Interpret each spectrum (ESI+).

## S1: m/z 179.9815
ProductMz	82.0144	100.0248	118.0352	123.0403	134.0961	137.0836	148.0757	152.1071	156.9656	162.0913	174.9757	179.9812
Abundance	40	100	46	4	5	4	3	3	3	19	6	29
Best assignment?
Not annotated. Eluted at 1.0 min.

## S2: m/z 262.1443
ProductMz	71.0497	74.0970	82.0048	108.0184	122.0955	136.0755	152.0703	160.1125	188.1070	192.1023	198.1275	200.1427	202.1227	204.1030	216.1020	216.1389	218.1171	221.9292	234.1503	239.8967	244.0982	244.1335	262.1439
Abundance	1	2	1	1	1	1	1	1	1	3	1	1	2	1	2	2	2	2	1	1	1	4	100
annotation	C4H7O+	C4H12N+	C4H2O2+•	-	-	C8H10NO+	C8H10NO2+	C11H14N+	C12H14NO+	C11H14NO2+	C14H16N+	-	C13H16NO+	C12H14NO2+	C13H14NO2+	C14H18NO+	-	-	C14H20NO2+	-	-	C15H18NO2+	precursor
What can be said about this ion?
Ion formula C15H20NO3+; adduct and structure open. Eluted at 1.0 min.

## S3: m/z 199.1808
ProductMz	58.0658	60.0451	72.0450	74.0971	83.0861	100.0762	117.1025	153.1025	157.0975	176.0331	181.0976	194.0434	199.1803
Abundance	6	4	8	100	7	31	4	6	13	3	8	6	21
annotation	C3H8N+	-	C3H6NO+	C4H12N+	C6H11+	C5H10NO+	-	-	-	-	-	-	precursor
What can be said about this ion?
Ion C11H23N2O+, likely [M+H]+ of C11H22N2O; structure open. Class: Organic carbonic acids and derivatives. Eluted at 1.0 min.
Possible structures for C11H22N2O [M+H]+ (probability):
20% 3-cyclohexyl-1,1-diethylurea, CCN(CC)C(=O)NC1CCCCC1
80% not listed

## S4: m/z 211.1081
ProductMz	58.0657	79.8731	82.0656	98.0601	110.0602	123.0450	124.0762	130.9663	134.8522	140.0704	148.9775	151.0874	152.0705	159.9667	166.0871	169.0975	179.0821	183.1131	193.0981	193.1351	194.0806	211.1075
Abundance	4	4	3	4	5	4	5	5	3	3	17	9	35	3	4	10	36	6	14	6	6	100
annotation	C3H8N+	-	C5H8N+	C5H8NO+	C6H8NO+	C7H7O2+	C7H10NO+	-	-	C7H10NO2+	-	C8H11N2O+	C8H10NO2+	-	C9H12NO2+	C8H13N2O2+	C9H11N2O2+	C9H15N2O2+	C10H13N2O2+	-	-	precursor
What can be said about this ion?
Ion formula C10H15N2O3+; adduct and structure open. Eluted at 1.0 min.

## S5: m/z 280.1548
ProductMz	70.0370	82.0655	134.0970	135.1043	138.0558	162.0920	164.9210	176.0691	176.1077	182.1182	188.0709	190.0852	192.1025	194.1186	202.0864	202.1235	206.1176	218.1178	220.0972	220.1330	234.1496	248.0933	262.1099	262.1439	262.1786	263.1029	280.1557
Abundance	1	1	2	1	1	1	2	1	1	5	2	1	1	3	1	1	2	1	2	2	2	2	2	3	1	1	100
annotation	-	C5H8N+	C9H12N+	C9H13N+•	C7H8NO2+	C10H12NO+	-	-	C11H14NO+	C10H16NO2+	-	-	C11H14NO2+	C11H16NO2+	C12H12NO2+	C13H16NO+	C12H16NO2+	C13H16NO2+	C12H14NO3+	C13H18NO2+	C14H20NO2+	-	-	C15H20NO3+	-	-	precursor
Identity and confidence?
Ion formula C15H22NO4+; adduct and structure open. Eluted at 1.0 min.

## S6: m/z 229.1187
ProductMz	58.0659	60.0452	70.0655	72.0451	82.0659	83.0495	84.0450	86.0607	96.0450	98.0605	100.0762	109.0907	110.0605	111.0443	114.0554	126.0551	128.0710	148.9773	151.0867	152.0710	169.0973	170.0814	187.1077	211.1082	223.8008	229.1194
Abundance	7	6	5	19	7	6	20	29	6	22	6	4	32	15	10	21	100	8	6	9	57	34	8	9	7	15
annotation	C3H8N+	C2H6NO+	C4H8N+	C3H6NO+	C5H8N+	C5H7O+	C4H6NO+	C4H8NO+	C5H6NO+	C5H8NO+	C5H10NO+	-	C6H8NO+	C6H7O2+	C5H8NO2+	C6H8NO2+	C6H10NO2+	-	C8H11N2O+	C8H10NO2+	C8H13N2O2+	C8H12NO3+	C8H15N2O3+	C10H15N2O3+	-	precursor
What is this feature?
Ion formula C10H17N2O4+; adduct and structure open. Eluted at 1.0 min.
Possible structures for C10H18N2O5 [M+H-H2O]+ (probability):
7% CC(=O)NC1C(O)OC(C)C(O)C1NC(C)=O
5% 2,4-diacetamido-2,4,6-trideoxy-altrose, CC(=O)NC1C(C)OC(O)C(NC(C)=O)C1O
88% not listed

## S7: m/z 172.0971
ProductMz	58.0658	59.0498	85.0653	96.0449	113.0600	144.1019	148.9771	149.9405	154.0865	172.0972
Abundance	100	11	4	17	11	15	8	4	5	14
annotation	C3H8N+	C3H7O+	-	C5H6NO+	C6H9O2+	C7H14NO2+	-	-	C8H12NO2+	precursor
Best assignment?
Ion formula C8H14NO3+; adduct and structure open. Eluted at 1.0 min.

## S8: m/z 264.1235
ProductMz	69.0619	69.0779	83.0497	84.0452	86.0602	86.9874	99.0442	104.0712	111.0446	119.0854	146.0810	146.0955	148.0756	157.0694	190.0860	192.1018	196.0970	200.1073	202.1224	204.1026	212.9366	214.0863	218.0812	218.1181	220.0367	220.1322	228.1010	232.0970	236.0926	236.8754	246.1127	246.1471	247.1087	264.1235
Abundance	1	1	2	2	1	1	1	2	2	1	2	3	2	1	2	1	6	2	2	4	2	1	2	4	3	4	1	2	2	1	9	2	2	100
annotation	-	-	C5H7O+	C4H6NO+	C4H8NO+	-	C5H7O2+	C4H10NO2+	C6H7O2+	C9H11+	C6H12NO3+	-	C9H10NO+	-	C11H12NO2+	C11H14NO2+	C10H14NO3+	C13H14NO+	C13H16NO+	C12H14NO2+	-	C13H12NO2+	C12H12NO3+	C13H16NO2+	-	-	-	C13H14NO3+	C12H14NO4+	-	C14H16NO3+	-	-	precursor
Annotation?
Ion formula C14H18NO4+; adduct and structure open. Eluted at 1.1 min.

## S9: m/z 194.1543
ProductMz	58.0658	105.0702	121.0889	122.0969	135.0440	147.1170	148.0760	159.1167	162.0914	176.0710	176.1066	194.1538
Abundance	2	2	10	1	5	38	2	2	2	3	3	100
annotation	C3H8N+	C8H9+	C8H11N+•	-	-	C11H15+	-	C12H15+	-	-	-	precursor
Which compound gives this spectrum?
Ion formula C12H20NO+; adduct and structure open. Eluted at 1.1 min.

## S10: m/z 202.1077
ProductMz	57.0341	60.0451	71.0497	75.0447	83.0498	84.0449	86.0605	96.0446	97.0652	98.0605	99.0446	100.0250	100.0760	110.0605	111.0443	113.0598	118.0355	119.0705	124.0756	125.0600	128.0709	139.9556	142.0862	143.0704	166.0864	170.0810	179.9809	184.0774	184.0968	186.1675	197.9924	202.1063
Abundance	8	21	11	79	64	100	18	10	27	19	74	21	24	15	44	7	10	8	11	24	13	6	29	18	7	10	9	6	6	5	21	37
annotation	C3H5O+	C2H6NO+	C4H7O+	C3H7O2+	C5H7O+	C4H6NO+	C4H8NO+	C5H6NO+	C6H9O+	C5H8NO+	C5H7O2+	-	C5H10NO+	C6H8NO+	C6H7O2+	C6H9O2+	-	C5H11O3+	C7H10NO+	C7H9O2+	C6H10NO2+	-	C7H12NO2+	C7H11O3+	C9H12NO2+	C8H12NO3+	-	-	C9H14NO3+	-	-	precursor
Best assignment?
Ion formula C9H16NO4+; adduct and structure open. Eluted at 1.2 min.

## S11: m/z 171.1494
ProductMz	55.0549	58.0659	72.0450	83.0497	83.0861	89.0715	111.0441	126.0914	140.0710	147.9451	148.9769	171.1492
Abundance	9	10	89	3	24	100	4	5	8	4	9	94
annotation	C4H7+	C3H8N+	C3H6NO+	-	C6H11+	C3H9N2O+	-	C7H12NO+	-	-	-	precursor
Which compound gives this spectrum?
Ion C9H19N2O+, likely [M+H]+ of C9H18N2O; structure open. Eluted at 1.2 min.
Possible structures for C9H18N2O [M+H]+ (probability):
43% 3-Cyclohexyl-1,1-dimethylurea, CN(C)C(=O)NC1CCCCC1
57% not listed

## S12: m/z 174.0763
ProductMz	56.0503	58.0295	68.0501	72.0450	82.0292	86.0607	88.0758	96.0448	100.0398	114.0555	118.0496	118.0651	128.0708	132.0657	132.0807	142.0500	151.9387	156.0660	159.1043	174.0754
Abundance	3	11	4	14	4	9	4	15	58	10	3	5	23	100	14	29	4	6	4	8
annotation	-	C2H4NO+	C4H6N+	C3H6NO+	C4H4NO+	C4H8NO+	C4H10NO+	C5H6NO+	C4H6NO2+	C5H8NO2+	-	-	C6H10NO2+	C5H10NO3+	-	C6H8NO3+	-	C7H10NO3+	-	precursor
What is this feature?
Ion formula C7H12NO4+; adduct and structure open. Eluted at 1.2 min.

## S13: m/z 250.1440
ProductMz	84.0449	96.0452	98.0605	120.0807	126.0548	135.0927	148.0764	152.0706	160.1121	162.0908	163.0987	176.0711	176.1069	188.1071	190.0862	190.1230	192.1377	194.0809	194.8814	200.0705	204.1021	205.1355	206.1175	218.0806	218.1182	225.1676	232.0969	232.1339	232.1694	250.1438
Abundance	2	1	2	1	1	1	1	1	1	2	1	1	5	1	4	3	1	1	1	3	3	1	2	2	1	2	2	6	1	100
annotation	C4H6NO+	C5H6NO+	C5H8NO+	C8H10N+	C6H8NO2+	-	C9H10NO+	C8H10NO2+	C11H14N+	-	-	C10H10NO2+	C11H14NO+	C12H14NO+	C11H12NO2+	C12H16NO+	-	C10H12NO3+	-	-	C12H14NO2+	-	C12H16NO2+	-	C13H16NO2+	-	-	C14H18NO2+	-	precursor
What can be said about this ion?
Ion formula C14H20NO3+; adduct and structure open. Eluted at 1.3 min.

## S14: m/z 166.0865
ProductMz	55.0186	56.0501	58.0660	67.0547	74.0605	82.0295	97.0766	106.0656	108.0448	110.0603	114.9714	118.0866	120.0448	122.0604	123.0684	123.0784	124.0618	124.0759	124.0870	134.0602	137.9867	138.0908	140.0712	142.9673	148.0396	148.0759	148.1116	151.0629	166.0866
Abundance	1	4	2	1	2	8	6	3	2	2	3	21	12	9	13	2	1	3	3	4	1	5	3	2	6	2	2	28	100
annotation	-	C3H6N+	C3H8N+	C5H7+	C3H8NO+	C4H4NO+	-	C7H8N+	C6H6NO+	C6H8NO+	-	-	C7H6NO+	C7H8NO+	C7H9NO+•	-	-	C7H10NO+	-	C8H8NO+	-	C8H12NO+	C7H10NO2+	-	-	C9H10NO+	-	C8H9NO2+•	precursor
Which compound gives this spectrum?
Ion formula C9H12NO2+; adduct and structure open. Eluted at 1.3 min.

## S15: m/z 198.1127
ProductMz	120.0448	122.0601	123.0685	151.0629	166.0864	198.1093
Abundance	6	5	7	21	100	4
annotation	C7H6NO+	C7H8NO+	-	C8H9NO2+•	C9H12NO2+	-
Identity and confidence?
Ion C10H16NO3+, likely [M+H]+ of C10H15NO3; structure open. Eluted at 1.3 min.

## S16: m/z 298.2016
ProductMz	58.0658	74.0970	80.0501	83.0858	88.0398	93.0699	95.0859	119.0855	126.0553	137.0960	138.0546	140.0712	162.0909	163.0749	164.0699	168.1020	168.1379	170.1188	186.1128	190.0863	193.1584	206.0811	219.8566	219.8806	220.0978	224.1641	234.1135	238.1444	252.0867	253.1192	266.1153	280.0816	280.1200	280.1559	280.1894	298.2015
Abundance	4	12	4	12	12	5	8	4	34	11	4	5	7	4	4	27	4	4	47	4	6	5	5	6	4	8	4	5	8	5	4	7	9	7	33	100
annotation	C3H8N+	C4H12N+	C5H6N+	C6H11+	C3H6NO2+	C7H9+	C7H11+	C9H11+	C6H8NO2+	C9H13O+	C7H8NO2+	C7H10NO2+	C10H12NO+	C10H11O2+	-	C9H14NO2+	C10H18NO+	C9H16NO2+	C9H16NO3+	-	C13H21O+	-	-	-	-	-	-	C13H20NO3+	-	-	-	-	-	-	-	precursor
Best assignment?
Ion formula C16H28NO4+; adduct and structure open. Eluted at 1.4 min.

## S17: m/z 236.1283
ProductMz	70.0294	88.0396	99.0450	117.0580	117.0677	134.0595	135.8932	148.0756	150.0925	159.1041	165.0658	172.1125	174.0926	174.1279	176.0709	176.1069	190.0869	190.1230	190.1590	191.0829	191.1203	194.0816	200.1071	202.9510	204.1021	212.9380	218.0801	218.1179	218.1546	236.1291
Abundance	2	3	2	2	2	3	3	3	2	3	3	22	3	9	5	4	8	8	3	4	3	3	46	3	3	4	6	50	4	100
annotation	C3H4NO+	C3H6NO2+	C5H7O2+	-	-	-	-	C9H10NO+	C9H12NO+	-	-	C12H14N+	C11H12NO+	C12H16N+	C10H10NO2+	C11H14NO+	C11H12NO2+	C12H16NO+	-	-	-	C10H12NO3+	C13H14NO+	-	C12H14NO2+	-	-	C13H16NO2+	-	precursor
Best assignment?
Ion C13H18NO3+, likely [M+H]+ of C13H17NO3; structure open. Eluted at 1.4 min.
Possible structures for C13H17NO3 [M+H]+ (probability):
8% Virosine B, O=C1C=C2CC3C(O)CC2(O1)C1CCCCN31
4% O=C1C=C2CC(O)C3CC2(O1)C1CCCCN31
88% not listed

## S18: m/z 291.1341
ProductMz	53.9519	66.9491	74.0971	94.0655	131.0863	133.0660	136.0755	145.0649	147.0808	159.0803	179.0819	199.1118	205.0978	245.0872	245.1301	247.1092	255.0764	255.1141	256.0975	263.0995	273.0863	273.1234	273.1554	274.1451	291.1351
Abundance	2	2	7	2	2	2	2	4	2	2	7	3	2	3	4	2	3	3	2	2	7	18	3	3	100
annotation	-	-	C4H12N+	C6H8N+	C10H11+	C9H9O+	C8H10NO+	C10H9O+	C10H11O+	C11H11O+	C9H11N2O2+	C14H15O+	C11H13N2O2+	-	C14H17N2O2+	C13H15N2O3+	-	C15H15N2O2+	C15H14NO3+	-	-	C15H17N2O3+	-	-	precursor
Identity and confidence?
Ion formula C15H19N2O4+; adduct and structure open. Eluted at 1.5 min.

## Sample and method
Source given for the study: environmental samples
MS platform: Q Exactive HF
Preparation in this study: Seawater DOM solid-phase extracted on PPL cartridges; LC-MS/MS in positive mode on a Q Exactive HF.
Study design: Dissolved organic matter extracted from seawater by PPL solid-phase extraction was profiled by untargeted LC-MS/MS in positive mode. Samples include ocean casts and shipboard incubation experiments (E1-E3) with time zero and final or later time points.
Material: seawater dissolved organic matter
Setting: ocean cast 43
Method: LC-MS/MS positive mode, Q Exactive HF
Extract: PPL solid-phase extraction
Title: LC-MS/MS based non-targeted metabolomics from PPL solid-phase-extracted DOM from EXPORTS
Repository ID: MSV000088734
